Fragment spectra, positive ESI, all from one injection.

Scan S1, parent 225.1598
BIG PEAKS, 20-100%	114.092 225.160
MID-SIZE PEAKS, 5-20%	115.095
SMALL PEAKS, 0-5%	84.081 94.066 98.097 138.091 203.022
Ion C12H21N2O2+, likely [M+H]+ of C12H20N2O2; structure open. Retention 65 s.
Peak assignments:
  84.081 C5H10N+
  114.092 C6H12NO+
  225.160 precursor

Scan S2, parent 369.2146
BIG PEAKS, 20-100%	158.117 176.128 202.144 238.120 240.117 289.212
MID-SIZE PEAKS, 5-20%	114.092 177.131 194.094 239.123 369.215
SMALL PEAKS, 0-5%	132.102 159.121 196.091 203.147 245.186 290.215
Unassigned. Retention 20 s.

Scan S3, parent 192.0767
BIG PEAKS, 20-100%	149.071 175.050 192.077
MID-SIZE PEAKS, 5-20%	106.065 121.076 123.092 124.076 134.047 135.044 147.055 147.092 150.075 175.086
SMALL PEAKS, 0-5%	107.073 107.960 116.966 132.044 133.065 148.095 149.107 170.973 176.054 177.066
Composition C9H10N3O2+; not identified further. Retention 51 s.
Peak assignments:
  106.065 C7H8N+ loss of C2H2N2O2
  121.076 C7H9N2+ loss of C2HNO2
  124.076 C7H10NO+ loss of C2N2O
  135.044 C8H7O2+ loss of CH3N3
  147.055 C8H7N2O+ loss of CH3NO
  149.071 C8H9N2O+ loss of HNCO
  175.050 C9H7N2O2+ loss of NH3
  192.077 precursor

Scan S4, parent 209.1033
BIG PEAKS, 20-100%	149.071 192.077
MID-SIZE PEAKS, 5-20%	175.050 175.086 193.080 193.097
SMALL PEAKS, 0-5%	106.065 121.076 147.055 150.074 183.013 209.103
Composition C9H13N4O2+; not identified further. Retention 53 s.
Candidates, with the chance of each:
  [3-(carbamoylamino)-4-methylphenyl]urea, Cc1ccc(NC(N)=O)cc1NC(N)=O as [M+H]+, p=19%
  [3-(carbamoylamino)-2-methylphenyl]urea, Cc1c(NC(N)=O)cccc1NC(N)=O as [M+H]+, p=6%
  (3-isocyanato-4-methylphenyl)urea, Cc1ccc(NC(N)=O)cc1N=C=O as [M+NH4]+, p=5%
  none of these, p=70%
Peak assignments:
  149.071 C8H9N2O+ loss of CH4N2O
  192.077 C9H10N3O2+ loss of NH3
  209.103 precursor

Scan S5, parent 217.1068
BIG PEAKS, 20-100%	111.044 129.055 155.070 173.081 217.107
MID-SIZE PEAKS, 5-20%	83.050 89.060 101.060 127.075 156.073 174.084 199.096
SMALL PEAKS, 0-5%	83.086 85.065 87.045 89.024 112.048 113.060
Composition C10H17O5+; not identified further. May be an in-source fragment. Retention 8 s.
Peak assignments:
  83.050 C5H7O+
  87.045 C4H7O2+
  89.060 C4H9O2+
  101.060 C5H9O2+
  111.044 C6H7O2+
  127.075 C7H11O2+ loss of C3H6O3
  129.055 C6H9O3+ loss of C4H8O2
  173.081 C8H13O4+ loss of C2H4O
  199.096 C10H15O4+ loss of H2O
  217.107 precursor

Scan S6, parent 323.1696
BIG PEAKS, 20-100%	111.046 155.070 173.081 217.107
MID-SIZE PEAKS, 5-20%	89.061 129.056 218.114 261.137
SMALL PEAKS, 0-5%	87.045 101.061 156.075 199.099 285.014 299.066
Composition C14H27O8+; not identified further. Likely class: Fatty Acyls. Retention 3 s.
Peak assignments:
  89.061 C4H9O2+
  111.046 C6H7O2+
  129.056 C6H9O3+
  173.081 C8H13O4+
  217.107 C10H17O5+

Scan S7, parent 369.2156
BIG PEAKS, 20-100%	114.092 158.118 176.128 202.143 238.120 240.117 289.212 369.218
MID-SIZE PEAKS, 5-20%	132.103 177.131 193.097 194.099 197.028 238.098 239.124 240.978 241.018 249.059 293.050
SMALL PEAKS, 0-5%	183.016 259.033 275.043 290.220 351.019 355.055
Not annotated. Retention 55 s.

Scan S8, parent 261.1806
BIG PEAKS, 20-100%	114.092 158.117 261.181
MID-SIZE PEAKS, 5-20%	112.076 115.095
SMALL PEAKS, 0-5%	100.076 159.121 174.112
Ion C12H25N2O4+, likely [M+H]+ of C12H24N2O4; structure open. Retention 23 s.
Candidates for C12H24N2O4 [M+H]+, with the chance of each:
  [O-][N+]1(CCOCCN2CCOCC2)CCOCC1 (in silico), p=12%
  none of these, p=88%
Peak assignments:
  100.076 C5H10NO+
  112.076 C6H10NO+
  114.092 C6H12NO+
  158.117 C8H16NO2+
  261.181 precursor

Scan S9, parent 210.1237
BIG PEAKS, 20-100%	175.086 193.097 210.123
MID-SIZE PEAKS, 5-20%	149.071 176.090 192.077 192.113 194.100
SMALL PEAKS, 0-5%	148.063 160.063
Composition C10H16N3O2+; not identified further. Likely class: Benzene and substituted derivatives. Retention 38 s.
Peak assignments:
  149.071 C8H9N2O+ loss of C2H7NO
  175.086 C10H11N2O+ loss of H2O + NH3
  192.113 C10H14N3O+ loss of H2O
  193.097 C10H13N2O2+ loss of NH3
  210.123 precursor

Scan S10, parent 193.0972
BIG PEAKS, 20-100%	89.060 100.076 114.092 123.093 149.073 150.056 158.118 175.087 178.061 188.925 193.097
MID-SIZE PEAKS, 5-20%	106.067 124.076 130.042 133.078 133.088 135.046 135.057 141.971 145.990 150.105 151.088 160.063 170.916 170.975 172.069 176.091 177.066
Ion formula probably C10H13N2O2+. Retention 27 s.
Peak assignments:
  100.076 C5H10NO+ loss of C5H3NO
  106.067 C7H8N+ loss of C3H5NO2
  123.093 C7H11N2+ loss of C3H2O2
  124.076 C7H10NO+ loss of C3H3NO
  133.078 C8H9N2+ loss of C2H4O2
  135.046 C8H7O2+ loss of C2H6N2
  135.057 C7H7N2O+ loss of C3H6O
  149.073 C8H9N2O+ loss of C2H4O
  150.056 C8H8NO2+ loss of C2H5N
  151.088 C8H11N2O+ loss of C2H2O
  175.087 C10H11N2O+ loss of H2O
  177.066 C9H9N2O2+ loss of CH4
  193.097 precursor

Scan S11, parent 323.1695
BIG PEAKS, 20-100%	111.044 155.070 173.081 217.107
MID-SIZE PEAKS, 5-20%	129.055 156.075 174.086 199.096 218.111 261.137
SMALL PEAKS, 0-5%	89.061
Composition C14H27O8+; not identified further. Likely class: Fatty Acyls. Retention 11 s.
Peak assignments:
  111.044 C6H7O2+
  129.055 C6H9O3+
  173.081 C8H13O4+
  217.107 C10H17O5+
  261.137 C12H21O6+ loss of C2H6O2

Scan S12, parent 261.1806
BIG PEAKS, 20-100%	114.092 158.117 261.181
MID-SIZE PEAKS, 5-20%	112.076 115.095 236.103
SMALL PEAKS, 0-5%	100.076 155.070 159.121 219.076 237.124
Ion C12H25N2O4+, likely [M+H]+ of C12H24N2O4; structure open. Retention 28 s.
Candidates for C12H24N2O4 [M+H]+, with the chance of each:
  [O-][N+]1(CCOCCN2CCOCC2)CCOCC1 (in silico), p=12%
  none of these, p=88%
Peak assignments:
  100.076 C5H10NO+
  112.076 C6H10NO+
  114.092 C6H12NO+
  158.117 C8H16NO2+
  261.181 precursor

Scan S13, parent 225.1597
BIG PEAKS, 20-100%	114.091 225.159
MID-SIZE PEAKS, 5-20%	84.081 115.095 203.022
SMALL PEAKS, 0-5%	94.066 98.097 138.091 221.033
Ion C12H21N2O2+, likely [M+H]+ of C12H20N2O2; structure open. Retention 59 s.
Peak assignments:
  84.081 C5H10N+
  114.091 C6H12NO+
  225.159 precursor

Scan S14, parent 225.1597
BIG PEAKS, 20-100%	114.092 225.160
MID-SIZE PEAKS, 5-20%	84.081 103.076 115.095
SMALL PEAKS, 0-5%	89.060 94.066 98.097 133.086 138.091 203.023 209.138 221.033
Ion C12H21N2O2+, likely [M+H]+ of C12H20N2O2; structure open. Retention 71 s.
Peak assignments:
  84.081 C5H10N+
  103.076 C5H11O2+
  114.092 C6H12NO+
  225.160 precursor

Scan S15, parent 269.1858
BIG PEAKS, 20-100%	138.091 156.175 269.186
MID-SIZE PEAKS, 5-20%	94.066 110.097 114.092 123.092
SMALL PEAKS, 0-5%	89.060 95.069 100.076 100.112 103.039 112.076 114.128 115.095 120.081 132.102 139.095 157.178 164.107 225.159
Composition C14H25N2O3+; not identified further. Retention 61 s.
Peak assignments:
  94.066 C6H8N+
  110.097 C7H12N+
  114.092 C6H12NO+
  123.092 C7H11N2+
  132.102 C6H14NO2+
  138.091 C8H12NO+
  156.175 C10H22N+
  225.159 C12H21N2O2+ loss of C2H4O
  269.186 precursor

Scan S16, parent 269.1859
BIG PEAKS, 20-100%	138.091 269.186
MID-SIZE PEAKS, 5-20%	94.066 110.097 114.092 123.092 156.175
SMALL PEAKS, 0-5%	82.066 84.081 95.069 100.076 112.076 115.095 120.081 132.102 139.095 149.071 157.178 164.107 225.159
Composition C14H25N2O3+; not identified further. Retention 67 s.
Peak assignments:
  94.066 C6H8N+
  110.097 C7H12N+
  114.092 C6H12NO+
  120.081 C8H10N+
  123.092 C7H11N2+
  132.102 C6H14NO2+
  138.091 C8H12NO+
  156.175 C10H22N+
  164.107 C10H14NO+
  225.159 C12H21N2O2+ loss of C2H4O
  269.186 precursor

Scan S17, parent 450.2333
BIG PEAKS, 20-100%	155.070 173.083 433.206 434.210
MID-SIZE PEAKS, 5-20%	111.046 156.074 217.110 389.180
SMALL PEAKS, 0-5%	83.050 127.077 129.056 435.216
Composition C20H36NO10+; not identified further. Likely class: Carboxylic acids and derivatives. Retention 71 s.
Peak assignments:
  111.046 C6H7O2+
  389.180 C18H29O9+ loss of C2H7NO
  433.206 C20H33O10+ loss of NH3

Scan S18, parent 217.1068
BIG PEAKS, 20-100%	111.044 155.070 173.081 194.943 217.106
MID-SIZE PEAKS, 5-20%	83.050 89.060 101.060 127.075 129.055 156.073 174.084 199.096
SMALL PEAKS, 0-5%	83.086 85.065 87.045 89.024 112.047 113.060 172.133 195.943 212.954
Composition C10H17O5+; not identified further. Retention 14 s.
Peak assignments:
  83.050 C5H7O+
  87.045 C4H7O2+
  89.060 C4H9O2+
  101.060 C5H9O2+
  111.044 C6H7O2+
  127.075 C7H11O2+ loss of C3H6O3
  129.055 C6H9O3+ loss of C4H8O2
  173.081 C8H13O4+ loss of C2H4O
  199.096 C10H15O4+ loss of H2O
  217.106 precursor

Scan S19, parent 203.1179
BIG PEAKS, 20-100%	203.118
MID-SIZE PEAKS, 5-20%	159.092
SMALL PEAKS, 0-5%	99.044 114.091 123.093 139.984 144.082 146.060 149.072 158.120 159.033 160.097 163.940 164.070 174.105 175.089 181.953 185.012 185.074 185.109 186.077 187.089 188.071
Composition C12H15N2O+; not identified further. Retention 68 s.
Peak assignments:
  114.091 C6H12NO+ loss of C6H3N
  123.093 C7H11N2+ loss of C5H4O
  144.082 C10H10N+ loss of C2H5NO
  146.060 C9H8NO+ loss of C3H7N
  149.072 C8H9N2O+ loss of C4H6
  159.092 C10H11N2+ loss of C2H4O
  185.109 C12H13N2+ loss of H2O
  187.089 C11H11N2O+ loss of CH4
  203.118 precursor

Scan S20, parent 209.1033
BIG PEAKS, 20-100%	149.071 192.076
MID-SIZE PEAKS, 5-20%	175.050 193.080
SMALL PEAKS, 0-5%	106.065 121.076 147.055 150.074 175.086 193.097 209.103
Composition C9H13N4O2+; not identified further. Retention 47 s.
Candidates, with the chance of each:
  [3-(carbamoylamino)-4-methylphenyl]urea, Cc1ccc(NC(N)=O)cc1NC(N)=O as [M+H]+, p=19%
  [3-(carbamoylamino)-2-methylphenyl]urea, Cc1c(NC(N)=O)cccc1NC(N)=O as [M+H]+, p=6%
  (3-isocyanato-4-methylphenyl)urea, Cc1ccc(NC(N)=O)cc1N=C=O as [M+NH4]+, p=5%
  none of these, p=70%
Peak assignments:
  149.071 C8H9N2O+ loss of CH4N2O
  192.076 C9H10N3O2+ loss of NH3
  209.103 precursor

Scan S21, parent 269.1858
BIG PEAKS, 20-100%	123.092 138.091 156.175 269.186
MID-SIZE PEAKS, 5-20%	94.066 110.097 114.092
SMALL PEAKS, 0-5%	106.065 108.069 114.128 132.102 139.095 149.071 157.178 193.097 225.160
Composition C14H25N2O3+; not identified further. Retention 55 s.
Peak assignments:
  94.066 C6H8N+
  106.065 C7H8N+
  110.097 C7H12N+
  114.092 C6H12NO+
  123.092 C7H11N2+
  138.091 C8H12NO+
  156.175 C10H22N+
  269.186 precursor

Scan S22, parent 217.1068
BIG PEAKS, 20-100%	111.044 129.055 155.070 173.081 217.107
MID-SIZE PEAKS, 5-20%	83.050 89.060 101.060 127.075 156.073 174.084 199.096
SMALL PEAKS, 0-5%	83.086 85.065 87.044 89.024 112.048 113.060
Composition C10H17O5+; not identified further. May be an in-source fragment. Retention 2 s.
Peak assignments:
  83.050 C5H7O+
  87.044 C4H7O2+
  89.060 C4H9O2+
  101.060 C5H9O2+
  111.044 C6H7O2+
  127.075 C7H11O2+ loss of C3H6O3
  129.055 C6H9O3+ loss of C4H8O2
  173.081 C8H13O4+ loss of C2H4O
  199.096 C10H15O4+ loss of H2O
  217.107 precursor

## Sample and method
Organism: Homo sapiens
Instrument: Q Exactive
Study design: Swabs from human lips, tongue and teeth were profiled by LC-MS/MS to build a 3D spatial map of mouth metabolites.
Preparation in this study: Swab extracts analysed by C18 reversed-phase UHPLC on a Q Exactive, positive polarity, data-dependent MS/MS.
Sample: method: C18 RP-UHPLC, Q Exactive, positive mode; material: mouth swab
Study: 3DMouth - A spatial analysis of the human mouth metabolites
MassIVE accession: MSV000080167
